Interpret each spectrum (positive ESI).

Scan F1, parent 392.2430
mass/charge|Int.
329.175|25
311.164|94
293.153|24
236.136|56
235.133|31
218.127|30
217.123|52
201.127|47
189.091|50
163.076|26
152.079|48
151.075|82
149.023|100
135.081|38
Ion C22H34NO5+, likely [M+NH4]+ of C22H30O5; structure open. Estimated probability 0.92. Retention time: 10.7 min.
Fragment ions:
- m/z 135.081 C9H11O+
- m/z 149.023 C8H5O3+
- m/z 151.075 C9H11O2+
- m/z 163.076 C10H11O2+
- m/z 189.091 C12H13O2+
- m/z 201.127 C14H17O+
- m/z 217.123 C14H17O2+
- m/z 235.133 C14H19O3+
- m/z 293.153 C20H21O2+ loss of C2H13NO3
- m/z 311.164 C20H23O3+ loss of C2H11NO2
- m/z 329.175 C20H25O4+ loss of C2H9NO

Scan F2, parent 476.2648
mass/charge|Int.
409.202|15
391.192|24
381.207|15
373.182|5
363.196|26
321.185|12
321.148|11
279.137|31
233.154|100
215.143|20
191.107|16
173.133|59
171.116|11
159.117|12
Ion C26H38NO7+, likely [M+NH4]+ of C26H34O7; structure open. Estimated probability 0.96. Retention time: 10.7 min.
Fragment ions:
- m/z 159.117 C12H15+
- m/z 171.116 C13H15+
- m/z 173.133 C13H17+
- m/z 191.107 C12H15O2+
- m/z 215.143 C15H19O+
- m/z 233.154 C15H21O2+
- m/z 363.196 C24H27O3+
- m/z 381.207 C24H29O4+ loss of C2H9NO3
- m/z 391.192 C25H27O4+ loss of CH11NO3
- m/z 409.202 C25H29O5+ loss of CH9NO2

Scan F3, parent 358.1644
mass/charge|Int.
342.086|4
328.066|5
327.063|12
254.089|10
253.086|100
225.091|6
The ion is C20H24NO5+. Estimated probability 0.99. Retention time: 10.8 min.
Fragment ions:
- m/z 225.091 C15H13O2+
- m/z 253.086 C16H13O3+

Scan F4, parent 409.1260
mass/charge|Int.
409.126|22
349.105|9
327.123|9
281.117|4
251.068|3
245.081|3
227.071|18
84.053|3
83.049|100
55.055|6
The ion is C21H22NaO7+. Likely class: Coumarins and derivatives. Estimated probability 1.00. Retention time: 10.8 min.
Fragment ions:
- m/z 55.055 C4H7+
- m/z 83.049 C5H7O+
- m/z 227.071 C14H11O3+
- m/z 327.123 C19H19O5+ loss of C2H3NaO2
- m/z 349.105 C19H18NaO5+ loss of C2H4O2
- m/z 409.126 precursor

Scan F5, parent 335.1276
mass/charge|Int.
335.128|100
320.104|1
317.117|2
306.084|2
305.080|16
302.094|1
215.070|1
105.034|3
Isopongaflavone, C21H18O4, [M+H]+, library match (level 2). SMILES COc1cc2c(c3oc(-c4ccccc4)cc(=O)c13)C=CC(C)(C)O2 Could also be pongaflavone (COc1c(-c2ccccc2)oc2c3c(ccc2c1=O)OC(C)(C)C=C3). Retention time: 10.8 min.
Fragment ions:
- m/z 105.034 C7H5O+
- m/z 215.070 C13H11O3+
- m/z 305.080 C19H13O4+ loss of C2H6
- m/z 317.117 C21H17O3+ loss of H2O
- m/z 335.128 precursor

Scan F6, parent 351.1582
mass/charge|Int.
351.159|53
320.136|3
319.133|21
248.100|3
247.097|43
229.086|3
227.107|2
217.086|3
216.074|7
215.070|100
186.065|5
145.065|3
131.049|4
The ion is C22H23O4+. Estimated probability 0.99. Retention time: 10.8 min.
Fragment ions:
- m/z 131.049 C9H7O+
- m/z 215.070 C13H11O3+
- m/z 247.097 C14H15O4+
- m/z 319.133 C21H19O3+ loss of CH4O
- m/z 351.159 precursor

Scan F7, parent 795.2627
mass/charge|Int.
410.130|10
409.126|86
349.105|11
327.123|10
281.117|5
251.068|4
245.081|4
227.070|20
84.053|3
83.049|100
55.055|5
The ion is C42H44NaO14+. Estimated probability 1.00. Retention time: 10.8 min.
Fragment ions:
- m/z 55.055 C4H7+
- m/z 83.049 C5H7O+
- m/z 227.070 C14H11O3+
- m/z 245.081 C14H13O4+
- m/z 251.068 C14H12NaO3+
- m/z 281.117 C18H17O3+
- m/z 327.123 C19H19O5+
- m/z 349.105 C19H18NaO5+
- m/z 409.126 C21H22NaO7+

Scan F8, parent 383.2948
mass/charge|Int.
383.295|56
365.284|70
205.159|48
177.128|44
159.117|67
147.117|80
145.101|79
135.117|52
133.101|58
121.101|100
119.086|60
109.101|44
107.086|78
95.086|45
The ion is C26H39O2+. Estimated probability 0.96. Retention time: 10.9 min.
Fragment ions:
- m/z 95.086 C7H11+
- m/z 107.086 C8H11+
- m/z 109.101 C8H13+
- m/z 119.086 C9H11+
- m/z 121.101 C9H13+
- m/z 133.101 C10H13+
- m/z 135.117 C10H15+
- m/z 145.101 C11H13+
- m/z 147.117 C11H15+
- m/z 159.117 C12H15+
- m/z 177.128 C12H17O+
- m/z 205.159 C14H21O+
- m/z 365.284 C26H37O+ loss of H2O
- m/z 383.295 precursor

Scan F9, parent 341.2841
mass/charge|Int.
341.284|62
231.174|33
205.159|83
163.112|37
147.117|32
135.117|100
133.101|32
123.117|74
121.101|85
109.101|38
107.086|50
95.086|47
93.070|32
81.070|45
The ion is C24H37O+. Estimated probability 1.00. Retention time: 11.0 min.
Fragment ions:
- m/z 81.070 C6H9+
- m/z 93.070 C7H9+
- m/z 95.086 C7H11+
- m/z 107.086 C8H11+
- m/z 109.101 C8H13+
- m/z 121.101 C9H13+
- m/z 123.117 C9H15+
- m/z 133.101 C10H13+
- m/z 135.117 C10H15+
- m/z 147.117 C11H15+
- m/z 163.112 C11H15O+
- m/z 205.159 C14H21O+
- m/z 231.174 C16H23O+
- m/z 341.284 precursor

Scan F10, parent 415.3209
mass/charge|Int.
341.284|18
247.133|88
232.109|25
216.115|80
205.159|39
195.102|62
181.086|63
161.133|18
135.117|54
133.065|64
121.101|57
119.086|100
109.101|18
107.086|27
The ion is C27H43O3+. Estimated probability 0.95. Retention time: 11.0 min.
Fragment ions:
- m/z 107.086 C8H11+
- m/z 109.101 C8H13+
- m/z 119.086 C9H11+
- m/z 121.101 C9H13+
- m/z 133.065 C9H9O+
- m/z 135.117 C10H15+
- m/z 161.133 C12H17+
- m/z 181.086 C10H13O3+
- m/z 195.102 C11H15O3+
- m/z 205.159 C14H21O+
- m/z 216.115 C14H16O2+•
- m/z 232.109 C14H16O3+•
- m/z 247.133 C15H19O3+
- m/z 341.284 C24H37O+ loss of C3H6O2

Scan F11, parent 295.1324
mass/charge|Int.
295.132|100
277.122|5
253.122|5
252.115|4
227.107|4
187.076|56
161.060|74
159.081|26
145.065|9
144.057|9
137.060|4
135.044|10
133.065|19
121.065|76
C19H18O3, seen as [M+H]+. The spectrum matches 1,5-bis(4-methoxyphenyl)penta-1,4-dien-3-one, COc1ccc(C=CC(=O)C=Cc2ccc(OC)cc2)cc1 (MSI level 2). Retention time: 11.0 min.
Fragment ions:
- m/z 121.065 C8H9O+
- m/z 133.065 C9H9O+
- m/z 135.044 C8H7O2+
- m/z 137.060 C8H9O2+
- m/z 144.057 C10H8O+•
- m/z 145.065 C10H9O+
- m/z 159.081 C11H11O+
- m/z 161.060 C10H9O2+
- m/z 187.076 C12H11O2+
- m/z 227.107 C15H15O2+ loss of C4H4O
- m/z 253.122 C17H17O2+ loss of C2H2O
- m/z 277.122 C19H17O2+ loss of H2O
- m/z 295.132 precursor

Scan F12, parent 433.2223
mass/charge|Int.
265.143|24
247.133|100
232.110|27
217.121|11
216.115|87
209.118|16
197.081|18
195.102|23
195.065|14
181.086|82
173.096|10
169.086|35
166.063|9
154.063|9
3,4-dimethyl-2,5-bis(3,4,5-trimethoxyphenyl)oxolane, C24H32O7, [M+H]+, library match (level 2). SMILES COc1cc(C2OC(c3cc(OC)c(OC)c(OC)c3)C(C)C2C)cc(OC)c1OC. Belongs to Lignans, neolignans and related compounds > Furanoid lignans. Retention time: 11.0 min.
Fragment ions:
- m/z 169.086 C9H13O3+
- m/z 173.096 C12H13O+
- m/z 181.086 C10H13O3+
- m/z 195.065 C10H11O4+
- m/z 195.102 C11H15O3+
- m/z 197.081 C10H13O4+
- m/z 209.118 C12H17O3+
- m/z 216.115 C14H16O2+•
- m/z 232.110 C14H16O3+•
- m/z 247.133 C15H19O3+
- m/z 265.143 C15H21O4+

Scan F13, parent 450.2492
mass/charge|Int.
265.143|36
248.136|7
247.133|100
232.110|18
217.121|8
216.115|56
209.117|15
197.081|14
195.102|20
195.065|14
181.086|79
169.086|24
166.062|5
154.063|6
[M+NH4]+, C24H32O7, c1c(C2OC(c3cc(OC)c(OC)c(OC)c3)C(C)C2C)cc(OC)c(OC)c1OC, 3,4-dimethyl-2,5-bis(3,4,5-trimethoxyphenyl)oxolane [level 2]. Compound class: Lignans, neolignans and related compounds / Furanoid lignans. Retention time: 11.0 min.
Fragment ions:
- m/z 169.086 C9H13O3+
- m/z 181.086 C10H13O3+
- m/z 195.065 C10H11O4+
- m/z 195.102 C11H15O3+
- m/z 197.081 C10H13O4+
- m/z 209.117 C12H17O3+
- m/z 216.115 C14H16O2+•
- m/z 232.110 C14H16O3+•
- m/z 247.133 C15H19O3+
- m/z 265.143 C15H21O4+

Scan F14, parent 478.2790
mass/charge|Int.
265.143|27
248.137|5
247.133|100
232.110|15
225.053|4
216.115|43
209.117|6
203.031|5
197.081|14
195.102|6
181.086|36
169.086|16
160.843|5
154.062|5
Ion C26H40NO7+, likely [M+NH4]+ of C26H36O7; structure open. Estimated probability 0.93. Retention time: 11.0 min.
Chance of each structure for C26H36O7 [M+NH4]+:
- CCCOc1c(OC)cc(C2OC(c3cc(OC)c(OC)c(OC)c3)C(C)C2C)cc1OC (in silico) 0.14
- none of these 0.86
Fragment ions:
- m/z 169.086 C9H13O3+
- m/z 181.086 C10H13O3+
- m/z 195.102 C11H15O3+
- m/z 197.081 C10H13O4+
- m/z 209.117 C12H17O3+
- m/z 216.115 C14H16O2+•
- m/z 232.110 C14H16O3+•
- m/z 247.133 C15H19O3+
- m/z 265.143 C15H21O4+

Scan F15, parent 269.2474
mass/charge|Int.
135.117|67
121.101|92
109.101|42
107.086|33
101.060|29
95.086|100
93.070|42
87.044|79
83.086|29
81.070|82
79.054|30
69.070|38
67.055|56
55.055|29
The ion is C17H33O2+. Estimated probability 1.00. Retention time: 11.1 min.
Fragment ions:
- m/z 55.055 C4H7+
- m/z 67.055 C5H7+
- m/z 69.070 C5H9+
- m/z 79.054 C6H7+
- m/z 81.070 C6H9+
- m/z 83.086 C6H11+
- m/z 87.044 C4H7O2+
- m/z 93.070 C7H9+
- m/z 95.086 C7H11+
- m/z 101.060 C5H9O2+
- m/z 107.086 C8H11+
- m/z 109.101 C8H13+
- m/z 121.101 C9H13+
- m/z 135.117 C10H15+

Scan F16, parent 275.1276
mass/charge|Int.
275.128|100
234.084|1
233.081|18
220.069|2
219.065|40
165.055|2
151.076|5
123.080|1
The ion is C16H19O4+. May be an in-source fragment. Estimated probability 1.00. Retention time: 11.1 min.
Fragment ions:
- m/z 151.076 C9H11O2+
- m/z 165.055 C9H9O3+
- m/z 219.065 C12H11O4+ loss of C4H8
- m/z 233.081 C13H13O4+ loss of C3H6
- m/z 275.128 precursor

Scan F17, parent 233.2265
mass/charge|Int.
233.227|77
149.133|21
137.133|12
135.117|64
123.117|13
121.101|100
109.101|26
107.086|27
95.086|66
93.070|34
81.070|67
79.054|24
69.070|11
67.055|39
The ion is C17H29+. Estimated probability 1.00. Retention time: 11.1 min.
Fragment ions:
- m/z 67.055 C5H7+
- m/z 69.070 C5H9+
- m/z 79.054 C6H7+
- m/z 81.070 C6H9+
- m/z 93.070 C7H9+
- m/z 95.086 C7H11+
- m/z 107.086 C8H11+
- m/z 109.101 C8H13+
- m/z 121.101 C9H13+
- m/z 123.117 C9H15+
- m/z 135.117 C10H15+ loss of C7H14
- m/z 137.133 C10H17+ loss of C7H12
- m/z 149.133 C11H17+ loss of C6H12
- m/z 233.227 precursor

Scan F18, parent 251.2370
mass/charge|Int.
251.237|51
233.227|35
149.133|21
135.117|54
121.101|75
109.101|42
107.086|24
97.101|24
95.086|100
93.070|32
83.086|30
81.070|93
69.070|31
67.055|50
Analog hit: FA 18:1 | [M+H-H2O]+ | delta -14.0157 | -CH2. (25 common, 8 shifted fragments) Ion formula C17H31O+. Retention time: 11.1 min.
Fragment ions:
- m/z 67.055 C5H7+
- m/z 69.070 C5H9+
- m/z 81.070 C6H9+
- m/z 83.086 C6H11+
- m/z 93.070 C7H9+
- m/z 95.086 C7H11+
- m/z 97.101 C7H13+
- m/z 107.086 C8H11+
- m/z 109.101 C8H13+
- m/z 121.101 C9H13+
- m/z 135.117 C10H15+
- m/z 149.133 C11H17+
- m/z 233.227 C17H29+ loss of H2O
- m/z 251.237 precursor

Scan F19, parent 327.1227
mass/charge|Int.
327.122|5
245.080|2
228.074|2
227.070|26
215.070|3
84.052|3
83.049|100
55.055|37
Level 3: related to the [M+H]+ ion of (8,8-dimethyl-2,10-dioxo-9H-pyrano[2,3-f]chromen-9-yl) (Z)-2-methylbut-2-enoate, CC=C(C)C(=O)OC1C(=O)c2c(ccc3ccc(=O)oc23)OC1(C)C, with -O (-15.9949 Da). 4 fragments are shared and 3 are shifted. Formula C19H18O5, [M+H]+. Probably one oxygen fewer (a deoxy form); the site is not known. Retention time: 11.1 min.
Fragment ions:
- m/z 55.055 C4H7+
- m/z 83.049 C5H7O+
- m/z 215.070 C13H11O3+
- m/z 227.070 C14H11O3+
- m/z 245.080 C14H13O4+ loss of C5H6O
- m/z 327.122 precursor

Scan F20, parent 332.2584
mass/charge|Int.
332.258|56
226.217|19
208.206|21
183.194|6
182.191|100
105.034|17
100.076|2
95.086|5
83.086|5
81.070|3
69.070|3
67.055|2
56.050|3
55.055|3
The ion is C21H34NO2+. Estimated probability 0.98. Retention time: 11.1 min.
Fragment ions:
- m/z 83.086 C6H11+
- m/z 95.086 C7H11+
- m/z 105.034 C7H5O+
- m/z 182.191 C12H24N+
- m/z 208.206 C14H26N+
- m/z 226.217 C14H28NO+
- m/z 332.258 precursor

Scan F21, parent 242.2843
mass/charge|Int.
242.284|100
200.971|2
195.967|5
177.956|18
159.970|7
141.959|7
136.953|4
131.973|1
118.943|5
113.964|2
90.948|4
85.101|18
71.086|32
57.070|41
The ion is C16H36N+. Likely class: Organonitrogen compounds. Estimated probability 1.00. Retention time: 11.1 min.
Fragment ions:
- m/z 57.070 C4H9+
- m/z 71.086 C5H11+
- m/z 85.101 C6H13+
- m/z 242.284 precursor

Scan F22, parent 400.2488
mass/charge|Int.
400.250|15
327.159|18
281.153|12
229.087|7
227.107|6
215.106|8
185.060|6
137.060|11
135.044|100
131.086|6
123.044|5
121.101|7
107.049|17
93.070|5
The ion is C24H34NO4+. Estimated probability 0.99. Retention time: 11.2 min.
Fragment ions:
- m/z 93.070 C7H9+
- m/z 107.049 C7H7O+
- m/z 121.101 C9H13+
- m/z 123.044 C7H7O2+
- m/z 131.086 C10H11+
- m/z 135.044 C8H7O2+
- m/z 137.060 C8H9O2+
- m/z 185.060 C12H9O2+
- m/z 215.106 C14H15O2+
- m/z 227.107 C15H15O2+
- m/z 229.087 C14H13O3+
- m/z 281.153 C19H21O2+
- m/z 327.159 C20H23O4+ loss of C4H11N
- m/z 400.250 precursor

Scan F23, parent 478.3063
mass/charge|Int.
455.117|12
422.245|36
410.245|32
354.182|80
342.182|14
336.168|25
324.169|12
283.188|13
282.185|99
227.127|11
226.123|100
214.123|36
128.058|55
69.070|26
Ion C29H40N3O3+, likely [M+H]+ of C29H39N3O3; structure open. Estimated probability 0.97. Retention time: 11.2 min.
Fragment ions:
- m/z 69.070 C5H9+
- m/z 214.123 C14H16NO+
- m/z 226.123 C15H16NO+
- m/z 282.185 C19H24NO+
- m/z 342.182 C19H24N3O3+
- m/z 354.182 C20H24N3O3+
- m/z 410.245 C24H32N3O3+ loss of C5H8
- m/z 422.245 C25H32N3O3+ loss of C4H8

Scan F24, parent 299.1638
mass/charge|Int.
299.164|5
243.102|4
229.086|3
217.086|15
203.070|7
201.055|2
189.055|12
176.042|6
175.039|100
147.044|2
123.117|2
The ion is C19H23O3+. Estimated probability 0.99. Retention time: 11.2 min.
Fragment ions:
- m/z 175.039 C10H7O3+
- m/z 189.055 C11H9O3+
- m/z 203.070 C12H11O3+ loss of C7H12
- m/z 217.086 C13H13O3+ loss of C6H10
- m/z 243.102 C15H15O3+ loss of C4H8
- m/z 299.164 precursor

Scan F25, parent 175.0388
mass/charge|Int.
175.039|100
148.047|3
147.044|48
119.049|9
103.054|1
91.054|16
The ion is C10H7O3+. Estimated probability 1.00. Retention time: 11.2 min.
Fragment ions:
- m/z 91.054 C7H7+ loss of C3O3
- m/z 119.049 C8H7O+ loss of C2O2
- m/z 147.044 C9H7O2+ loss of CO
- m/z 175.039 precursor

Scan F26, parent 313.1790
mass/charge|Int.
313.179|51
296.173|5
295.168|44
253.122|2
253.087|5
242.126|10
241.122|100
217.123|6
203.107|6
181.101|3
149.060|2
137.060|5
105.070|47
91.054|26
The ion is C20H25O3+. Likely class: Stilbenes. Estimated probability 1.00. Retention time: 11.3 min.
Fragment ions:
- m/z 91.054 C7H7+
- m/z 105.070 C8H9+
- m/z 137.060 C8H9O2+
- m/z 203.107 C13H15O2+
- m/z 217.123 C14H17O2+ loss of C6H8O
- m/z 241.122 C16H17O2+ loss of C4H8O
- m/z 295.168 C20H23O2+ loss of H2O
- m/z 313.179 precursor

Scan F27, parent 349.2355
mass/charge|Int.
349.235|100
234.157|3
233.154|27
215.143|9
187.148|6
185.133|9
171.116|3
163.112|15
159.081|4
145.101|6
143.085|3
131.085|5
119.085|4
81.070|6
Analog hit: [4,5-dihydroxy-3,4-bis(hydroxymethyl)-4a,8,8-trimethyl-5,6,7,8a-tetrahydro-1H-naphthalen-1-yl] hexanoate | CCCCCC(=O)OC1C=C(CO)C(O)(CO)C2(C)C(O)CCC(C)(C)C12 | [M+Na]+ | delta -58.0055 | -C2H2O2. 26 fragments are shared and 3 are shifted. So [M+Na]+ of C19H34O4. The scaffold is a hypothesis. Retention time: 11.3 min.
Fragment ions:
- m/z 81.070 C6H9+
- m/z 119.085 C9H11+
- m/z 131.085 C10H11+
- m/z 143.085 C11H11+
- m/z 145.101 C11H13+
- m/z 159.081 C11H11O+
- m/z 171.116 C13H15+
- m/z 185.133 C14H17+
- m/z 187.148 C14H19+
- m/z 349.235 precursor

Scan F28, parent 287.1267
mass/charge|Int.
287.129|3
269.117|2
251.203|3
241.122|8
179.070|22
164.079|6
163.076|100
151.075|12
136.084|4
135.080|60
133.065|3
Ion C17H19O4+, likely [M+H]+ of C17H18O4; structure open. Likely class: Stilbenes. Estimated probability 0.99. Retention time: 11.3 min.
Chance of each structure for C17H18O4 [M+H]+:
- COc1ccc(C(C)C(=O)c2ccc(OC)cc2O)cc1 0.49
- none of these 0.51
Fragment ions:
- m/z 135.080 C9H11O+
- m/z 151.075 C9H11O2+
- m/z 163.076 C10H11O2+
- m/z 179.070 C10H11O3+
- m/z 241.122 C16H17O2+ loss of CH2O2
- m/z 287.129 precursor

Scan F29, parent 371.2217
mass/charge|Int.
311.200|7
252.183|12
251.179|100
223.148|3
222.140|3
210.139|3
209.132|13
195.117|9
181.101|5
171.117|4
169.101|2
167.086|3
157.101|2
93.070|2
The ion is C23H31O4+. Likely class: Prenol lipids. Estimated probability 1.00. Retention time: 11.3 min.
Fragment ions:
- m/z 171.117 C13H15+
- m/z 181.101 C14H13+
- m/z 195.117 C15H15+
- m/z 209.132 C16H17+
- m/z 251.179 C19H23+
- m/z 311.200 C21H27O2+ loss of C2H4O2

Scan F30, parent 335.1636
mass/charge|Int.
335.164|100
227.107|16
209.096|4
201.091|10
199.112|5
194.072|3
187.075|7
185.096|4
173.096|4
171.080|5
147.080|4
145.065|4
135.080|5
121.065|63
Ion C22H23O3+, likely [M+H]+ of C22H22O3; structure open. Estimated probability 0.97. Retention time: 11.4 min.
Chance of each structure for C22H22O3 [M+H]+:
- COc1ccc(C=CC2=CC(=O)CC(c3ccc(OC)cc3)C2)cc1 (in silico) 0.13
- 2,3-bis[(4-methoxyphenyl)methylidene]cyclohexan-1-one, COc1ccc(C=C2CCCC(=O)C2=Cc2ccc(OC)cc2)cc1 0.13
- 2,6-bis[(4-methoxyphenyl)methylidene]cyclohexan-1-one, COc1ccc(C=C2CCCC(=Cc3ccc(OC)cc3)C2=O)cc1 0.08
- none of these 0.66
Fragment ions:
- m/z 121.065 C8H9O+
- m/z 135.080 C9H11O+
- m/z 145.065 C10H9O+
- m/z 147.080 C10H11O+
- m/z 171.080 C12H11O+
- m/z 173.096 C12H13O+
- m/z 185.096 C13H13O+
- m/z 187.075 C12H11O2+
- m/z 199.112 C14H15O+
- m/z 201.091 C13H13O2+
- m/z 209.096 C15H13O+
- m/z 227.107 C15H15O2+
- m/z 335.164 precursor

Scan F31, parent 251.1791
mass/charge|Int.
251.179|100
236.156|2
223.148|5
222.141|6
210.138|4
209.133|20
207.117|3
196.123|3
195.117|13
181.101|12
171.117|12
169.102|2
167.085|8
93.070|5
The ion is C19H23+. Estimated probability 0.92. Retention time: 11.4 min.
Fragment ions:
- m/z 93.070 C7H9+
- m/z 167.085 C13H11+ loss of C6H12
- m/z 169.102 C13H13+ loss of C6H10
- m/z 171.117 C13H15+ loss of C6H8
- m/z 181.101 C14H13+ loss of C5H10
- m/z 195.117 C15H15+ loss of C4H8
- m/z 207.117 C16H15+ loss of C3H8
- m/z 209.133 C16H17+ loss of C3H6
- m/z 222.141 C17H18+•
- m/z 223.148 C17H19+ loss of C2H4
- m/z 236.156 C18H20+•
- m/z 251.179 precursor

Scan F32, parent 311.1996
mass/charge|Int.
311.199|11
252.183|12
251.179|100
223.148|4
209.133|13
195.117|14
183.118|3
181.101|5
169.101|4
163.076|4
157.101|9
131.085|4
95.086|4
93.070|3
The ion is C21H27O2+. Likely class: Prenol lipids. Estimated probability 1.00. Retention time: 11.4 min.
Fragment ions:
- m/z 157.101 C12H13+
- m/z 163.076 C10H11O2+
- m/z 169.101 C13H13+
- m/z 181.101 C14H13+
- m/z 195.117 C15H15+
- m/z 209.133 C16H17+
- m/z 223.148 C17H19+ loss of C4H8O2
- m/z 251.179 C19H23+ loss of C2H4O2
- m/z 311.199 precursor

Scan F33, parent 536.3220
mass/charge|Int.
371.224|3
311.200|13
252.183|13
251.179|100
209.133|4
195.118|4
Ion C29H46NO8+, likely [M+NH4]+ of C29H42O8; structure open. Estimated probability 0.98. Retention time: 11.4 min.
Fragment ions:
- m/z 209.133 C16H17+
- m/z 251.179 C19H23+
- m/z 311.200 C21H27O2+

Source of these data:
MS platform: Q-Exactive plus
Study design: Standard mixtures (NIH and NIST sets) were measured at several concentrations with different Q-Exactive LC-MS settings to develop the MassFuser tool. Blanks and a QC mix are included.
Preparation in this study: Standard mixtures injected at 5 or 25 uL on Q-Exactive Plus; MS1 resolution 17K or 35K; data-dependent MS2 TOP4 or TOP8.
Material: NIH standard mixture
Run type: standard
Method: MS1 resolution 17K, TOP8
Dose: concentration level 1
Title: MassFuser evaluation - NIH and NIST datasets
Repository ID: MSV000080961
